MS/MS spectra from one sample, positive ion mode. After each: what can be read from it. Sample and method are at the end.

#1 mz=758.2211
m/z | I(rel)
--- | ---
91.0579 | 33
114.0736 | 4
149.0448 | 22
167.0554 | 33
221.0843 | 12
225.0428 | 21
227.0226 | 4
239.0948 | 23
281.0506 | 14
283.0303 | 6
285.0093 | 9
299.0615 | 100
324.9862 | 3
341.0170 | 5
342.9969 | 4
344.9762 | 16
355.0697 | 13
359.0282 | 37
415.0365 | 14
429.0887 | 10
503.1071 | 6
Unassigned. RT = 778 s

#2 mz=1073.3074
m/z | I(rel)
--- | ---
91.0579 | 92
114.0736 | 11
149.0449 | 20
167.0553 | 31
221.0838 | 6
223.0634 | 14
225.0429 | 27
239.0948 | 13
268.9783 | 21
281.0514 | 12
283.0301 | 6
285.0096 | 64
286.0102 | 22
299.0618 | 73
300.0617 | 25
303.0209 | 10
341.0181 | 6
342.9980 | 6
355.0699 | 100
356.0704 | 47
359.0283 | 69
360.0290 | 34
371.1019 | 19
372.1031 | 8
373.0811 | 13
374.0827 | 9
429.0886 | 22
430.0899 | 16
No annotation. RT = 781 s

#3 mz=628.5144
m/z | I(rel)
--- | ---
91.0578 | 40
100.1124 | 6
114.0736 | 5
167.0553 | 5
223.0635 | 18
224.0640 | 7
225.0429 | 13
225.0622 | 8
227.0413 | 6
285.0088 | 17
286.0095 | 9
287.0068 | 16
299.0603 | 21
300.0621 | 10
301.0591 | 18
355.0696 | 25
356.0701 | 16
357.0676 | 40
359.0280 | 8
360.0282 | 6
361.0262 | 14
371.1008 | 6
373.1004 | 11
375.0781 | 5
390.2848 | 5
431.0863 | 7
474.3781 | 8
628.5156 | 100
[M+H]+ of DGTS 26:0, C36H69NO7 (rule-based lipid annotation). RT = 781 s.
Peak formulas, by exact mass: 628.5156: C36H70NO7+ precursor; 474.3781: C26H52NO6+; 390.2848: C20H40NO6+; 167.0553: C5H11O6+; 100.1124: C6H14N+

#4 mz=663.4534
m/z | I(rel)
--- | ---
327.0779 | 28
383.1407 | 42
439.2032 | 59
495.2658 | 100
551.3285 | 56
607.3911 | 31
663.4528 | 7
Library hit: Tris(2,4-di-tert-butylphenyl)phosphate; C42H63O4P; [M+H]+; c1cc(OP(=O)(Oc2ccc(C(C)(C)C)cc2C(C)(C)C)Oc2ccc(C(C)(C)C)cc2C(C)(C)C)c(C(C)(C)C)cc1C(C)(C)C. (Organic acids and derivatives / Organic phosphoric acids and derivatives). RT = 783 s.
Peak formulas, by exact mass: 663.4528: C42H64O4P+ precursor; 607.3911: C38H56O4P+ (loss of C4H8); 551.3285: C34H48O4P+; 495.2658: C30H40O4P+; 439.2032: C26H32O4P+; 383.1407: C22H24O4P+

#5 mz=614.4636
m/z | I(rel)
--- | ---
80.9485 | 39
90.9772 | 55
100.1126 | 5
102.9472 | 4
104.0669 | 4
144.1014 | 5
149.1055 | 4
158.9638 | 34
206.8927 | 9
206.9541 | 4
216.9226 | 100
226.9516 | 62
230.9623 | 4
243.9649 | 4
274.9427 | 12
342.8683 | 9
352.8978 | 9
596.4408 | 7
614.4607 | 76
Not annotated. RT = 784 s

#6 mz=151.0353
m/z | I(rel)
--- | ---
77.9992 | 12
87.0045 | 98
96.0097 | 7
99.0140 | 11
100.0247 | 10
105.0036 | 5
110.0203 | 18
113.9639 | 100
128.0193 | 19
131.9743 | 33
Not annotated. RT = 787 s

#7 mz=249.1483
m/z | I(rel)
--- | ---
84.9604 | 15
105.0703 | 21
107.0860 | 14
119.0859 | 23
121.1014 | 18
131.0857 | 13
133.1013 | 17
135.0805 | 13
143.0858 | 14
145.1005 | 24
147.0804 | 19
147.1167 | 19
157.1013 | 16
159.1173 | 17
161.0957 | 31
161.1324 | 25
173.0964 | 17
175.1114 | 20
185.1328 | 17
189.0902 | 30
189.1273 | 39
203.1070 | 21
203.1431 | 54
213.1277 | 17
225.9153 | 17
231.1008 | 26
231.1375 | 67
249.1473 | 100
C15H21O3+; most likely C15H20O3 as [M+H]+. No structure assigned. Likely class: Prenol lipids. RT = 806 s.
Peak formulas, by exact mass: 249.1473: C15H21O3+ precursor; 231.1375: C15H19O2+ (loss of H2O); 213.1277: C15H17O+ (loss of 2 H2O); 203.1431: C14H19O+ (loss of CH2O2); 203.1070: C13H15O2+ (loss of C2H6O); 189.1273: C13H17O+ (loss of C2H4O2); 189.0902: C12H13O2+ (loss of C3H8O); 185.1328: C14H17+ (loss of CH2O2 + H2O); 175.1114: C12H15O+ (loss of C3H6O2); 161.1324: C12H17+ (loss of C3H4O3); 159.1173: C12H15+ (loss of C3H6O3); 157.1013: C12H13+ (loss of C3H8O3); 147.1167: C11H15+; 147.0804: C10H11O+; 143.0858: C11H11+; 131.0857: C10H11+; 119.0859: C9H11+; 107.0860: C8H11+; 105.0703: C8H9+

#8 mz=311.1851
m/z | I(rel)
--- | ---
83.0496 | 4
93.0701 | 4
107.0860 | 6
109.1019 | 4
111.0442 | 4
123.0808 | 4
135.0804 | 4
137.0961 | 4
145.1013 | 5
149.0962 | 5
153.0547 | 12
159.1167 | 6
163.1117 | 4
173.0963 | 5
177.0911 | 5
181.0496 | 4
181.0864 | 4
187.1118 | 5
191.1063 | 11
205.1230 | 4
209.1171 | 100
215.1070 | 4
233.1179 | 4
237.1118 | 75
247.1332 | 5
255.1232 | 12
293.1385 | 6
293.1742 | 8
Best ion formula, uncertain: C17H27O5+. RT = 810 s.
Peak formulas, by exact mass: 293.1742: C17H25O4+ (loss of H2O); 255.1232: C13H19O5+ (loss of C4H8); 247.1332: C15H19O3+ (loss of C2H8O2); 237.1118: C13H17O4+ (loss of C4H10O); 233.1179: C14H17O3+ (loss of C3H10O2); 209.1171: C12H17O3+; 205.1230: C13H17O2+; 191.1063: C12H15O2+; 181.0496: C9H9O4+; 177.0911: C11H13O2+; 163.1117: C11H15O+; 159.1167: C12H15+; 153.0547: C8H9O3+; 149.0962: C10H13O+; 111.0442: C6H7O2+; 109.1019: C8H13+; 107.0860: C8H11+; 83.0496: C5H7O+

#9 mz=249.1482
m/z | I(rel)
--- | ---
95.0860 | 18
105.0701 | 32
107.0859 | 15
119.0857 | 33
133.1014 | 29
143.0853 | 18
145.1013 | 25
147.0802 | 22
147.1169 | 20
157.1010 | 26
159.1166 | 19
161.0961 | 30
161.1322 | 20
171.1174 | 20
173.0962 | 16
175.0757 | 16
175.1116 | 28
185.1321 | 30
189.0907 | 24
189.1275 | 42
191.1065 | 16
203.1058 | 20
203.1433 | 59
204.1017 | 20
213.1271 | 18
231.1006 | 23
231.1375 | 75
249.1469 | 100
Unassigned. RT = 812 s

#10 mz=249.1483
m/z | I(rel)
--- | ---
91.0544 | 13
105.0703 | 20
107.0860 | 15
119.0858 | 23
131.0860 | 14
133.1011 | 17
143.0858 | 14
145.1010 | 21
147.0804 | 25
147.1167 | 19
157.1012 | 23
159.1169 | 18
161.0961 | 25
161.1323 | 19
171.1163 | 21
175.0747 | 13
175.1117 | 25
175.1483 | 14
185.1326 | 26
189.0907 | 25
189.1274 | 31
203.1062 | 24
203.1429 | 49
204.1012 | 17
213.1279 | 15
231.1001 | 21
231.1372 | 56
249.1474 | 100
C15H21O3+; most likely C15H20O3 as [M+H]+. No structure assigned. Likely class: Prenol lipids. RT = 818 s.
Peak formulas, by exact mass: 249.1474: C15H21O3+ precursor; 231.1372: C15H19O2+ (loss of H2O); 213.1279: C15H17O+ (loss of 2 H2O); 203.1429: C14H19O+ (loss of CH2O2); 203.1062: C13H15O2+ (loss of C2H6O); 189.1274: C13H17O+ (loss of C2H4O2); 189.0907: C12H13O2+ (loss of C3H8O); 185.1326: C14H17+ (loss of CH2O2 + H2O); 175.1483: C13H19+ (loss of C2H2O3); 175.1117: C12H15O+ (loss of C3H6O2); 175.0747: C11H11O2+ (loss of C4H10O); 171.1163: C13H15+ (loss of C2H6O3); 161.1323: C12H17+ (loss of C3H4O3); 159.1169: C12H15+ (loss of C3H6O3); 157.1012: C12H13+ (loss of C3H8O3); 147.1167: C11H15+; 147.0804: C10H11O+; 143.0858: C11H11+; 131.0860: C10H11+; 119.0858: C9H11+; 107.0860: C8H11+; 105.0703: C8H9+; 91.0544: C7H7+

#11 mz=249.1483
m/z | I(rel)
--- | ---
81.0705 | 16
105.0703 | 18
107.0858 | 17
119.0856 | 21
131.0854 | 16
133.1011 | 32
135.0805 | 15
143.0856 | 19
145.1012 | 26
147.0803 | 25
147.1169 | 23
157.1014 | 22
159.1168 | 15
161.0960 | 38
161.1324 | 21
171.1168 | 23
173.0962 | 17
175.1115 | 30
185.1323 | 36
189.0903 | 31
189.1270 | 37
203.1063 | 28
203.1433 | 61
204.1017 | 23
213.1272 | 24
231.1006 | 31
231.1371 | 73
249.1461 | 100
Not annotated. RT = 825 s

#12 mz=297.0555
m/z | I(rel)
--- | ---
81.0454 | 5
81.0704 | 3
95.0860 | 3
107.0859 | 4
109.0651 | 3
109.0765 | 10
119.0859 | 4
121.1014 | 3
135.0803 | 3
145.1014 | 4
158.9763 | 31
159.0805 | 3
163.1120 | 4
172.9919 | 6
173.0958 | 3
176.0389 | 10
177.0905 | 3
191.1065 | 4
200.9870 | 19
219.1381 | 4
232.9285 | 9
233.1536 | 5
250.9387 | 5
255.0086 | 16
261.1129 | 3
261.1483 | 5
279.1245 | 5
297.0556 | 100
imazalil, C=CCOC(Cn1ccnc1)c1ccc(Cl)cc1Cl or a close isomer (C14H14Cl2N2O, [M+H]+). RT = 835 s.
Peak formulas, by exact mass: 297.0556: C14H15Cl2N2O+ precursor; 255.0086: C11H9Cl2N2O+ (loss of C3H6); 200.9870: C9H7Cl2O+ (loss of C5H8N2); 176.0389: C11H9Cl+•; 172.9919: C8H7Cl2+; 163.1120: C11H15O+; 159.0805: C11H11O+; 158.9763: C7H5Cl2+; 119.0859: C9H11+; 109.0765: C6H9N2+; 109.0651: C7H9O+; 107.0859: C8H11+; 95.0860: C7H11+; 81.0704: C6H9+; 81.0454: C4H5N2+
Chance of each structure for C14H14Cl2N2O [M+H]+: imazalil, C=CCOC(Cn1ccnc1)c1ccc(Cl)cc1Cl, p=0.23; none of these, p=0.77

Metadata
Source given for the study: environmental samples
Mass spectrometer: Q Exactive
Preparation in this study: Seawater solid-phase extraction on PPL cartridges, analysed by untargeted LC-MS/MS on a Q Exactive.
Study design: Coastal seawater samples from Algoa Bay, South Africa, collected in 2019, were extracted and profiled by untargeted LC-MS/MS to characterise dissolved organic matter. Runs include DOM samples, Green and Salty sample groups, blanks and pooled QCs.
Extract: PPL solid-phase extraction
Material: coastal sea water DOM
Project: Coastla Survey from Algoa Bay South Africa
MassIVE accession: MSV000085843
